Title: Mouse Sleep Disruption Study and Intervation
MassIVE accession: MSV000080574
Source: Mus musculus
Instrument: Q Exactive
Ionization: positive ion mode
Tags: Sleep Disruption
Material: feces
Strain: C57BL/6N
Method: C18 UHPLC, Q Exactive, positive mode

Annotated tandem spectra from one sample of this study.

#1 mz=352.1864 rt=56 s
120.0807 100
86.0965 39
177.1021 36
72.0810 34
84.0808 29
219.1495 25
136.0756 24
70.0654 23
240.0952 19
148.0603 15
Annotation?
Ion C17H26N3O5+, likely [M+H]+ of C17H25N3O5; structure open. (p = 0.99).
Fragment ions: m/z 219.1495 C13H19N2O+ loss of C4H7NO4; m/z 177.1021 C10H13N2O+ loss of C7H13NO4; m/z 148.0603 C5H10NO4+; m/z 136.0756 C8H10NO+; m/z 86.0965 C5H12N+; m/z 84.0808 C5H10N+; m/z 72.0810 C4H10N+; m/z 70.0654 C4H8N+

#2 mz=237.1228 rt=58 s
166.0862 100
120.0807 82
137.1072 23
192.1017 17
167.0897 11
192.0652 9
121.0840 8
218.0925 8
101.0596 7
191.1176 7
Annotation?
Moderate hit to Ala-phe, CC(N)C(=O)NC(Cc1ccccc1)C(=O)O; C12H16N2O3 as [M+H]+. The formula is firmer than the structure.
Fragment ions: m/z 191.1176 C11H15N2O+ loss of CH2O2; m/z 166.0862 C9H12NO2+ loss of C3H5NO

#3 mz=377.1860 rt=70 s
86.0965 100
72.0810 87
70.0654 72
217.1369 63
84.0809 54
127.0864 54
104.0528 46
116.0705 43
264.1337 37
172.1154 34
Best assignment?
Ion C15H29N4O5S+, likely [M+H]+ of C15H28N4O5S; structure open. (p = 0.93).
Fragment ions: m/z 264.1337 C13H18N3O3+ loss of C2H11NO2S; m/z 217.1369 C10H21N2OS+ loss of C5H8N2O4; m/z 172.1154 C9H18NS+; m/z 127.0864 C6H11N2O+; m/z 116.0705 C5H10NO2+; m/z 104.0528 C4H10NS+; m/z 86.0965 C5H12N+; m/z 84.0809 C5H10N+; m/z 72.0810 C4H10N+; m/z 70.0654 C4H8N+

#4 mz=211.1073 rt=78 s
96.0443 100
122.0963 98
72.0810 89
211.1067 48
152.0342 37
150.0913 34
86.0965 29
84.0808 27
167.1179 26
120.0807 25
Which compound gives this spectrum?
Ion C10H15N2O3+, likely [M+H]+ of C10H14N2O3; structure open. (p = 0.88).
Structure candidates for C10H14N2O3 [M+H]+, most likely first: NCCCCn1c(C=O)ccc1C(=O)O (in silico): 0.12; other: 0.88
Fragment ions: m/z 211.1067 C10H15N2O3+ (precursor); m/z 167.1179 C9H15N2O+ loss of CO2; m/z 152.0342 C7H6NO3+ loss of C3H9N; m/z 150.0913 C9H12NO+ loss of CH3NO2; m/z 122.0963 C8H12N+ loss of C2H3NO3; m/z 96.0443 C5H6NO+ loss of C5H9NO2; m/z 86.0965 C5H12N+ loss of C5H3NO3; m/z 84.0808 C5H10N+ loss of C5H5NO3; m/z 72.0810 C4H10N+ loss of C6H5NO3

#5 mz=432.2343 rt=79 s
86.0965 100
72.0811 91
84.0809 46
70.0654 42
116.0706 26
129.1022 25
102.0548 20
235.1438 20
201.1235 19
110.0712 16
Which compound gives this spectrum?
The ion is C19H34N3O8+. (p = 0.90).
Fragment ions: m/z 235.1438 C13H19N2O2+ loss of C6H15NO6; m/z 201.1235 C9H17N2O3+; m/z 116.0706 C5H10NO2+; m/z 110.0712 C5H8N3+; m/z 102.0548 C4H8NO2+; m/z 86.0965 C5H12N+; m/z 84.0809 C5H10N+; m/z 72.0811 C4H10N+; m/z 70.0654 C4H8N+

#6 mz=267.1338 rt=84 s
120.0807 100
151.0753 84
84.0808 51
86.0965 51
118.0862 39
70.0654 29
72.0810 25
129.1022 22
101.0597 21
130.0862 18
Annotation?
Ion formula probably C13H19N2O4+. Possibly formed in the source. (p = 0.69).
Fragment ions: m/z 151.0753 C9H11O2+ loss of C4H8N2O2; m/z 118.0862 C5H12NO2+ loss of C8H7NO2; m/z 101.0597 C5H9O2+ loss of C8H10N2O2; m/z 86.0965 C5H12N+ loss of C8H7NO4; m/z 84.0808 C5H10N+ loss of C8H9NO4; m/z 72.0810 C4H10N+ loss of C9H9NO4; m/z 70.0654 C4H8N+ loss of C9H11NO4

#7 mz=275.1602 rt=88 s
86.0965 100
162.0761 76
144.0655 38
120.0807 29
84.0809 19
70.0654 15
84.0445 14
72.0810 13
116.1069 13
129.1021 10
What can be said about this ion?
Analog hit: Leu-Glu | CC(C)CC(N)C(=O)NC(CCC(=O)O)C(=O)O | [M+H]+ | delta +14.0157 | +CH2. Likely C12H22N2O5, observed as [M+H]+. The formula is firmer than the structure.
Fragment ions: m/z 162.0761 C6H12NO4+ loss of C6H11NO; m/z 144.0655 C6H10NO3+ loss of C6H13NO2; m/z 86.0965 C5H12N+ loss of C7H11NO5; m/z 84.0809 C5H10N+ loss of C7H13NO5; m/z 84.0445 C4H6NO+ loss of C8H17NO4; m/z 72.0810 C4H10N+; m/z 70.0654 C4H8N+

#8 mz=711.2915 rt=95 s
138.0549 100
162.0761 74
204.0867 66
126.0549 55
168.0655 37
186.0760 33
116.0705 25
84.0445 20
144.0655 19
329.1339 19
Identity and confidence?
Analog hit: (NAG)(NAM)-Ae | CC(=O)NC1C(OC2C(CO)OC(O)C(NC(C)=O)C2OC(C)C(=O)NC(C)C(=O)NC(CCC(=O)O)C(=O)O)OC(CO)C(O)C1O | [M+H]+ | delta +14.0157 | +CH2. That gives C28H46N4O17 ([M+H]+). Suggests one more CH2 (methylated form or homolog). Treat the relationship as a lead only.
Fragment ions: m/z 204.0867 C8H14NO5+; m/z 186.0760 C8H12NO4+; m/z 168.0655 C8H10NO3+; m/z 162.0761 C6H12NO4+; m/z 144.0655 C6H10NO3+; m/z 138.0549 C7H8NO2+; m/z 126.0549 C6H8NO2+; m/z 116.0705 C5H10NO2+; m/z 84.0445 C4H6NO+
